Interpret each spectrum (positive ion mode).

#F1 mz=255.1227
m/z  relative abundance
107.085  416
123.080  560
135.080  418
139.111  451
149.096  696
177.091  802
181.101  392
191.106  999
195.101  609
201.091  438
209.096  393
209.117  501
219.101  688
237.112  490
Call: Likely formula C13H18O5 ([M+H]+, ion C13H19O5+). Estimated probability 0.88. Elutes at 265 s.
Fragment ions: 107.085: C8H11+ | 123.080: C8H11O+ | 135.080: C9H11O+ | 139.111: C9H15O+ | 149.096: C10H13O+ | 177.091: C11H13O2+ | 191.106: C12H15O2+ | 195.101: C11H15O3+ | 201.091: C13H13O2+ | 209.117: C12H17O3+ | 219.101: C13H15O3+ | 237.112: C13H17O4+

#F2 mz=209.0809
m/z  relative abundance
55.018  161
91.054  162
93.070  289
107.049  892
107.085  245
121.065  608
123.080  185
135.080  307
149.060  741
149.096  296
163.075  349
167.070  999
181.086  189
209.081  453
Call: The ion is C11H13O4+. Estimated probability 1.00. Elutes at 265 s.
Fragment ions: 55.018: C3H3O+ | 91.054: C7H7+ | 93.070: C7H9+ | 107.049: C7H7O+ | 107.085: C8H11+ | 121.065: C8H9O+ | 123.080: C8H11O+ | 135.080: C9H11O+ | 149.060: C9H9O2+ | 163.075: C10H11O2+ | 167.070: C9H11O3+ | 181.086: C10H13O3+ | 209.081: precursor

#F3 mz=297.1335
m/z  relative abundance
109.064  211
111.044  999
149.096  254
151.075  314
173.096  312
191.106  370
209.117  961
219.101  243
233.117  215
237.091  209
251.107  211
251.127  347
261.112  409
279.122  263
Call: Likely formula C15H20O6 ([M+H]+, ion C15H21O6+). Estimated probability 0.96. Elutes at 267 s.
Fragment ions: 109.064: C7H9O+ | 111.044: C6H7O2+ | 149.096: C10H13O+ | 151.075: C9H11O2+ | 173.096: C12H13O+ | 191.106: C12H15O2+ | 209.117: C12H17O3+ | 219.101: C13H15O3+ | 233.117: C14H17O3+ | 251.127: C14H19O4+ | 261.112: C15H17O4+ | 279.122: C15H19O5+
Candidates for C15H20O6 [M+H]+, with the chance of each: Cyclocalopin A, CC1=CCC2(C(O)C1=O)C1C(C)COC(=O)C1OC2(C)O: 0.11 | something else: 0.89

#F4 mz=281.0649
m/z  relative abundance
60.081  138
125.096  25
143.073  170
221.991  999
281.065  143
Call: The ion is C13H18BrN2+. Estimated probability 0.99. Elutes at 279 s.
Fragment ions: 60.081: C3H10N+ | 143.073: C10H9N+• | 221.991: C10H9BrN+ | 281.065: precursor
Candidates for C13H18BrN2 [M]+, with the chance of each: 2-(5-bromo-1H-indol-3-yl)ethyl-trimethylazanium, C[N+](C)(C)CCc1c[nH]c2ccc(Br)cc12: 0.07 | C[N+](C)(C)CCc1c[nH]c2cc(Br)ccc12 (in silico): 0.06 | something else: 0.87

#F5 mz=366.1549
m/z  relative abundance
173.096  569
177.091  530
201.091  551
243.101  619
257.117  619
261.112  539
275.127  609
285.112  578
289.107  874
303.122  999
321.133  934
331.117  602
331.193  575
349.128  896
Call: Likely formula C18H20O7 ([M+NH4]+, ion C18H24NO7+). Estimated probability 0.99. Elutes at 279 s.
Fragment ions: 173.096: C12H13O+ | 177.091: C11H13O2+ | 201.091: C13H13O2+ | 243.101: C15H15O3+ | 257.117: C16H17O3+ | 261.112: C15H17O4+ | 275.127: C16H19O4+ | 285.112: C17H17O4+ | 289.107: C16H17O5+ | 303.122: C17H19O5+ | 321.133: C17H21O6+ | 331.117: C18H19O6+ | 349.128: C18H21O7+
Candidates for C18H20O7 [M+NH4]+, with the chance of each: 1-hydroxybybetaochlamic acid, CCCC1CC2=C(CC(CC)C(O)C3=C1C(=O)OC3=O)C(=O)OC2=O: 0.07 | Glauconic acid, CCC1C=C2C(=O)OC(=O)C2(C)CC2=C(C(=O)OC2=O)C(O)C1CC: 0.05 | something else: 0.88

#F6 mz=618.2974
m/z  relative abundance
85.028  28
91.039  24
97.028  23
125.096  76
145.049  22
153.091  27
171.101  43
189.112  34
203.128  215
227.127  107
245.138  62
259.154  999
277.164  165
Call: Likely formula C25H44O16 ([M+NH4]+, ion C25H48NO16+). Estimated probability 1.00. Elutes at 284 s.
Fragment ions: 125.096: C8H13O+ | 171.101: C9H15O3+ | 203.128: C10H19O4+ | 227.127: C12H19O4+ | 245.138: C12H21O5+ | 259.154: C13H23O5+ | 277.164: C13H25O6+

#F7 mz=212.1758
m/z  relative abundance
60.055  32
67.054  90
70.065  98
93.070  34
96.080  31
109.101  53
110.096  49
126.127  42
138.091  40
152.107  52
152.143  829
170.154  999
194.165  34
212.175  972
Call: Likely formula C11H21N3O ([M+H]+, ion C11H22N3O+). Estimated probability 0.74. Elutes at 286 s.
Fragment ions: 67.054: C5H7+ | 70.065: C4H8N+ | 109.101: C8H13+ | 110.096: C7H12N+ | 126.127: C8H16N+ | 138.091: C8H12NO+ | 152.107: C9H14NO+ | 152.143: C10H18N+ | 170.154: C10H20NO+ | 212.175: precursor
Candidates for C11H21N3O [M+H]+, with the chance of each: 6-epi-monanchorin, CCCCCC1OC2CCC1NC(=N)N2: 0.41 | 5-pentyl-9-oxa-2,4-diazabicyclo[4.2.1]non-2-en-3-amine, CCCCCC1N=C(N)NC2CCC1O2: 0.13 | something else: 0.46

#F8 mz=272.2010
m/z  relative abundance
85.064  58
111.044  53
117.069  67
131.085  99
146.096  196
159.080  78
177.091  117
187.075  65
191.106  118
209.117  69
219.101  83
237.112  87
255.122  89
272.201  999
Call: The ion is C18H26NO+. Estimated probability 0.97. Elutes at 295 s.
Fragment ions: 85.064: C5H9O+ | 117.069: C9H9+ | 131.085: C10H11+ | 146.096: C10H12N+ | 159.080: C11H11O+ | 272.201: precursor

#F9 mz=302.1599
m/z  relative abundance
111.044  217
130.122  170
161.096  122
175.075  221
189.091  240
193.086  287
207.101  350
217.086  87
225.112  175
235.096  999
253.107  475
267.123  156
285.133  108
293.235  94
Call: The ion is C14H24NO6+. Estimated probability 1.00. Elutes at 297 s.
Fragment ions: 111.044: C6H7O2+ | 161.096: C11H13O+ | 175.075: C11H11O2+ | 189.091: C12H13O2+ | 193.086: C11H13O3+ | 207.101: C12H15O3+ | 217.086: C13H13O3+ | 225.112: C12H17O4+ | 235.096: C13H15O4+ | 253.107: C13H17O5+ | 267.123: C14H19O5+ | 285.133: C14H21O6+

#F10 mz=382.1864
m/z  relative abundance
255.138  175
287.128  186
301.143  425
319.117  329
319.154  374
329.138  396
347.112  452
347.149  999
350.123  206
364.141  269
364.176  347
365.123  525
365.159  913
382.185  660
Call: The ion is C19H28NO7+. Estimated probability 1.00. Elutes at 309 s.
Fragment ions: 255.138: C17H19O2+ | 287.128: C17H19O4+ | 301.143: C18H21O4+ | 319.117: C17H19O6+ | 319.154: C18H23O5+ | 329.138: C19H21O5+ | 347.149: C19H23O6+ | 364.176: C19H26NO6+ | 365.159: C19H25O7+ | 382.185: precursor

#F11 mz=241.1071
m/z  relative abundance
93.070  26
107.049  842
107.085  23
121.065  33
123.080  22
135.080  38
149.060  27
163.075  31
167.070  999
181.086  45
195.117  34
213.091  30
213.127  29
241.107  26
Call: Likely formula C12H16O5 ([M+H]+, ion C12H17O5+). Estimated probability 0.86. Elutes at 310 s.
Fragment ions: 107.049: C7H7O+ | 167.070: C9H11O3+ | 181.086: C10H13O3+ | 241.107: precursor
Candidates for C12H16O5 [M+H]+, with the chance of each: methyl 3-[5-(3-methoxy-3-oxopropyl)furan-2-yl]propanoate, COC(=O)CCc1ccc(CCC(=O)OC)o1: 0.10 | something else: 0.90

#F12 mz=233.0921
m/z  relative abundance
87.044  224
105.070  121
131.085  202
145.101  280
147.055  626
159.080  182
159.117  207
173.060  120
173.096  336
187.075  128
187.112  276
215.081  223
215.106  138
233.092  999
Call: The ion is C12H13N2O3+. Estimated probability 0.99. Elutes at 310 s.
Fragment ions: 87.044: C4H7O2+ | 105.070: C8H9+ | 131.085: C10H11+ | 145.101: C11H13+ | 147.055: C8H7N2O+ | 159.080: C11H11O+ | 173.060: C11H9O2+ | 215.081: C12H11N2O2+ | 233.092: precursor

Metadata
MS platform: Orbitrap Fusion Lumos
This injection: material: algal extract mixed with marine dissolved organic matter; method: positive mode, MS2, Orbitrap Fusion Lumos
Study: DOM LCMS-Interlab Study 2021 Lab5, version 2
